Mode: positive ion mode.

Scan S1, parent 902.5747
strong (>30%): 625.5176
medium (5-30%): 339.2905 [C21H39O3+] 885.5534 [C47H82O13P+ (NH3 lost)] 902.5783 [C47H85NO13P+ precursor]
Interpretation: Likely formula C47H81O13P ([M+NH4]+, ion C47H85NO13P+). Class: Glycerophospholipids. Eluted at 5.4 min.

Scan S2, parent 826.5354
strong (>30%): 826.5411 [C46H78NNaO8P+ precursor]
medium (5-30%): 643.4719 767.4630 [C43H69NaO8P+ (C3H9N lost)] 808.5945
weak (<5%): 146.9801 184.0728 [C9H12O4+•] 621.4921 626.5231 766.4909 768.5181 768.5465 768.5706 823.9220
Interpretation: Likely formula C46H78NO8P ([M+Na]+, ion C46H78NNaO8P+). Class: Glycerophospholipids. Eluted at 5.6 min.

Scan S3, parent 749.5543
strong (>30%): 749.5583 [C41H79N2NaO6P+ precursor]
medium (5-30%): 566.4910 690.4858 [C38H70NNaO6P+ (C3H9N lost)]
weak (<5%): 184.0746 185.0786 544.5397 690.5872 691.5377 691.5697 691.6088
Interpretation: Likely formula C41H79N2O6P ([M+Na]+, ion C41H79N2NaO6P+). Class: Sphingolipids. Eluted at 5.6 min.

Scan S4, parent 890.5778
strong (>30%): 613.5197 [C40H69O4+]
medium (5-30%): 327.2909 [C20H39O3+] 873.5523 [C46H82O13P+ (NH3 lost)] 890.5748 [C46H85NO13P+ precursor]
Interpretation: Likely formula C46H81O13P ([M+NH4]+, ion C46H85NO13P+). Class: Glycerophospholipids. Eluted at 5.7 min.

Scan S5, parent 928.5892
strong (>30%): 651.5347
medium (5-30%): 911.5652 [C49H84O13P+ (NH3 lost)]
weak (<5%): 824.5341
Interpretation: Lipid: PI 40:6 (C49H83O13P, [M+NH4]+). Sum composition; the individual chains are not resolved. Eluted at 5.9 min.

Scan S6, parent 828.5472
strong (>30%): 828.5517 [C46H80NNaO8P+ precursor]
medium (5-30%): 645.4860 769.4772 [C43H71NaO8P+ (C3H9N lost)]
weak (<5%): 146.9834 [C2H5NaO4P+] 184.0750 623.4985 770.5640
Interpretation: Likely formula C46H80NO8P ([M+Na]+, ion C46H80NNaO8P+). Class: Glycerophospholipids. Eluted at 6.0 min.

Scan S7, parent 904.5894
strong (>30%): 627.5352 [C41H71O4+]
medium (5-30%): 341.3063 [C21H41O3+] 887.5673 [C47H84O13P+ (NH3 lost)]
Interpretation: Likely formula C47H83O13P ([M+NH4]+, ion C47H87NO13P+). Class: Glycerophospholipids. Eluted at 6.0 min.

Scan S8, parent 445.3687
strong (>30%): 445.3705 [C29H49O3+ precursor]
medium (5-30%): 139.0759 [C8H11O2+] 163.1483 [C12H19+] 289.2898 [C21H37+] 307.3017 [C21H39O+] 417.3743 [C28H49O2+ (CO lost)] 427.3572 [C29H47O2+ (H2O lost)]
weak (<5%): 69.0716 81.0718 83.0877 95.0871 135.1175 [C10H15+] 149.1315 151.0753 [C9H11O2+] 165.0545 [C9H9O3+] 165.0901 193.0845 399.3590
Interpretation: Composition C29H49O3+; not identified further. Eluted at 6.0 min.

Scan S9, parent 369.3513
strong (>30%): 369.3545 [C27H45+ precursor]
medium (5-30%): 135.1181 [C10H15+] 147.1172 [C11H15+] 161.1339 [C12H17+] 175.1501
weak (<5%): 81.0714 95.0869 [C7H11+] 109.1021 [C8H13+] 119.0864 [C9H11+] 133.1028 [C10H13+] 149.1336 [C11H17+] 189.1637 [C14H21+] 215.1807 [C16H23+] 233.2266 [C17H29+] 243.2121 [C18H27+] 257.2267 [C19H29+] 259.2448 [C19H31+] 287.2759 [C21H35+ (C6H10 lost)]
Interpretation: Composition C27H45+; not identified further. Class: Steroids and steroid derivatives. Eluted at 6.1 min.

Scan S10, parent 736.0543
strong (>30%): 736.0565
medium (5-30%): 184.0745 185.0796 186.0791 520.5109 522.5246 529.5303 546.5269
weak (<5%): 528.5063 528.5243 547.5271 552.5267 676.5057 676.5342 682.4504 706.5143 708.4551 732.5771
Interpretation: No annotation. Eluted at 6.1 min.

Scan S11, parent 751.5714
strong (>30%): 692.4992 [C38H72NNaO6P+ (C3H9N lost)] 751.5725 [C41H81N2NaO6P+ precursor]
medium (5-30%): 568.5074
weak (<5%): 528.5203 749.1715
Interpretation: [M+Na]+ of SM 36:2;O2, C41H81N2O6P. Eluted at 6.1 min.

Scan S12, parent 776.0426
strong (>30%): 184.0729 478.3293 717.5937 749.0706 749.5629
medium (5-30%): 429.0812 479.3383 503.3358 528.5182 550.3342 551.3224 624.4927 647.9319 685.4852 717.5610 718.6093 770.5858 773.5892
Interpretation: No confident match or formula. Eluted at 6.1 min.

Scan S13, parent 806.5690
strong (>30%): 184.0733 [C5H15NO4P+] 806.5639 [C46H81NO8P+ precursor]
medium (5-30%): 125.0004 [C2H6O4P+] 803.9865
weak (<5%): 86.0978 [C5H12N+] 166.0627 184.8516 184.8645 184.9626 185.0675 185.1688 478.3288 496.3396 [C24H51NO7P+] 550.3286 [C30H49NO6P+] 568.3385 623.5018
Interpretation: Level 3: PC 38:6 | C46H80NO8P | [M+H]+. Eluted at 6.2 min.

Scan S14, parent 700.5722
strong (>30%): 264.2689 [C18H34N+] 520.5114 [C34H66NO2+] 682.5576
medium (5-30%): 502.4961 538.5176 700.5643
weak (<5%): 252.2661 282.2801 [C18H36NO+] 490.5039 504.4995
Interpretation: Level 3: HexCer 18:1;O2/16:0 | C40H77NO8 | [M+H]+. Eluted at 6.3 min.

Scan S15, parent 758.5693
strong (>30%): 184.0731 [C5H15NO4P+] 758.5613
medium (5-30%): 125.0001 [C2H6O4P+] 496.3394 [C24H51NO7P+] 756.1403
weak (<5%): 86.0974 [C5H12N+] 166.0635 184.8513 184.8644 184.9616 185.0665 185.1676 478.3270 502.3280 [C26H49NO6P+] 520.3350 575.5017
Interpretation: Fragments are those of a phosphatidylcholine. Mass fits PC 34:2, C42H80NO8P, as [M+H]+. Eluted at 6.3 min.

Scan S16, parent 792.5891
strong (>30%): 184.0737 [C5H15NO4P+] 792.5904 [C46H83NO7P+ precursor]
medium (5-30%): 758.5644 [C46H79O6P+•] 759.5663
weak (<5%): 185.0775 783.5739 784.5786 790.0538
Interpretation: ether phosphatidylcholine; PC O-38:6; C46H82NO7P; [M+H]+. Eluted at 6.3 min.

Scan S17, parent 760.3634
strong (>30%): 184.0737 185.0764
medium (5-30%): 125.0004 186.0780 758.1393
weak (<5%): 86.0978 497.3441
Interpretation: Unknown. Eluted at 6.4 min.

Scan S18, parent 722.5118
strong (>30%): 359.2578 [C23H35O3+] 722.5124 [C41H73NO7P+ precursor]
medium (5-30%): 364.2628 581.4929
weak (<5%): 131.0851 184.0735 [C5H15NO4P+] 185.0777 266.2851 [C18H36N+] 279.2686 [C19H35O+] 438.2997 482.2676 [C25H41NO6P+] 581.5425 704.5085
Interpretation: Composition C41H73NO7P+; not identified further. Eluted at 6.4 min.

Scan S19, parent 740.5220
strong (>30%): 599.5031 [C39H67O4+] 740.5221 [C41H75NO8P+ precursor]
medium (5-30%): 313.2740 [C19H37O3+]
Interpretation: Lipid: PE 36:4 (C41H74NO8P, [M+H]+). Eluted at 6.4 min.

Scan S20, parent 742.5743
strong (>30%): 184.0743 [C5H15NO4P+] 742.5719 [C42H81NO7P+ precursor]
medium (5-30%): 502.3304 [C26H49NO6P+] 601.5200 [C39H69O4+] 740.1949
weak (<5%): 86.0981 125.0006 [C2H6O4P+] 480.3440 [C24H51NO6P+]
Interpretation: ether phosphatidylcholine; PC O-34:3; C42H80NO7P; [M+H]+. Eluted at 6.6 min.

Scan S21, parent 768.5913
strong (>30%): 184.0735 [C5H15NO4P+] 768.5856 [C44H83NO7P+ precursor]
medium (5-30%): 766.1265
weak (<5%): 86.0978 125.0003 [C2H6O4P+] 184.9629 185.0750 482.3596 [C24H53NO6P+] 579.5349 627.5282
Interpretation: Lipid: PC O-36:4 (C44H82NO7P, [M+H]+). Only the total of carbons and double bonds is known. Eluted at 6.7 min.

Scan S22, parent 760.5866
strong (>30%): 184.0740 [C5H15NO4P+] 760.5810 [C42H83NO8P+ precursor]
medium (5-30%): 758.1495
weak (<5%): 86.0980 125.0008 [C2H6O4P+] 166.0630 184.8514 184.8658 184.9636 185.0699 [C8H11NO4+•] 185.1706 186.0768 478.3307 496.3413 [C24H51NO7P+] 504.3463 [C26H51NO6P+] 522.3553 577.5195 [C37H69O4+]
Interpretation: Level 3: PC 34:1 | C42H82NO8P | [M+H]+. Sum composition; the individual chains are not resolved. Eluted at 6.7 min.

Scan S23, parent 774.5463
strong (>30%): 385.2760 [C25H37O3+] 774.5488 [C45H77NO7P+ precursor]
medium (5-30%): 184.0746 [C5H15NO4P+] 390.2783 633.5205
weak (<5%): 185.0774 292.3029 305.2842 508.2788 756.5269
Interpretation: Composition C45H77NO7P+; not identified further. Eluted at 6.7 min.

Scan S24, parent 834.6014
strong (>30%): 834.5967 [C48H85NO8P+ precursor]
medium (5-30%): 184.0741 [C5H15NO4P+]
weak (<5%): 86.0980 125.0003 [C2H6O4P+] 524.3699 [C26H55NO7P+] 651.5275 775.5163 831.9230
Interpretation: Fragments are those of a phosphatidylcholine. Mass fits PC 40:6, C48H84NO8P, as [M+H]+. Eluted at 6.8 min.

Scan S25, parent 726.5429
strong (>30%): 337.2747 [C21H37O3+] 585.5245 [C39H69O3+] 726.5430 [C41H77NO7P+ precursor]
medium (5-30%): 390.2785
weak (<5%): 292.3000 339.2901 460.2811 [C23H43NO6P+] 708.5341
Interpretation: [M+H]+ of PE O-36:4, C41H76NO7P. Eluted at 6.9 min.

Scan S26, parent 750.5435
strong (>30%): 361.2744 [C23H37O3+] 390.2780 [C20H41NO4P+] 609.5245 750.5412 [C43H77NO7P+ precursor]
medium (5-30%): 387.2894 [C25H39O3+] 484.2812 [C25H43NO6P+]
weak (<5%): 184.0732 203.1801 [C15H23+] 269.2258 [C20H29+] 292.2994 [C20H38N+] 305.2842 364.2628 464.3173 732.5319 [C43H75NO6P+ (H2O lost)] 748.1474
Interpretation: Likely formula C43H76NO7P ([M+H]+, ion C43H77NO7P+). Class: Glycerophospholipids. Eluted at 6.9 min.

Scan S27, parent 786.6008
strong (>30%): 184.0737 [C5H15NO4P+] 786.5960 [C44H85NO8P+ precursor]
medium (5-30%): 784.0810
weak (<5%): 86.0980 125.0006 [C2H6O4P+] 166.0630 184.8509 184.8660 184.9635 185.0685 185.1700 502.3287 504.3452 506.3589 522.3531 524.3696 603.5355 [C39H71O4+]
Interpretation: PC 36:2, C44H84NO8P, [M+H]+; phosphatidylcholine by its class-specific fragments. Eluted at 6.9 min.

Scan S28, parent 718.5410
strong (>30%): 184.0746 [C5H15NO4P+] 577.5203 [C37H69O4+]
weak (<5%): 478.3286 716.2756
Interpretation: Composition C39H77NO8P+; not identified further. Eluted at 6.9 min.

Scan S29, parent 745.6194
strong (>30%): 184.0747 [C5H15NO4P+] 745.6185 [C42H86N2O6P+ precursor]
medium (5-30%): 604.5381
weak (<5%): 125.0013 727.6158 [C42H84N2O5P+ (H2O lost)]
Interpretation: Level 3: SM 37:1;O2 | C42H85N2O6P | [M+H]+. Eluted at 6.9 min.

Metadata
Organism or sample type: Homo sapiens
Clinical group: treatment-resistant depression
Time: about 3 weeks, before tenth ECT
Material: blood plasma
Method: QTOF positive mode
Treatment: electroconvulsive therapy
Title: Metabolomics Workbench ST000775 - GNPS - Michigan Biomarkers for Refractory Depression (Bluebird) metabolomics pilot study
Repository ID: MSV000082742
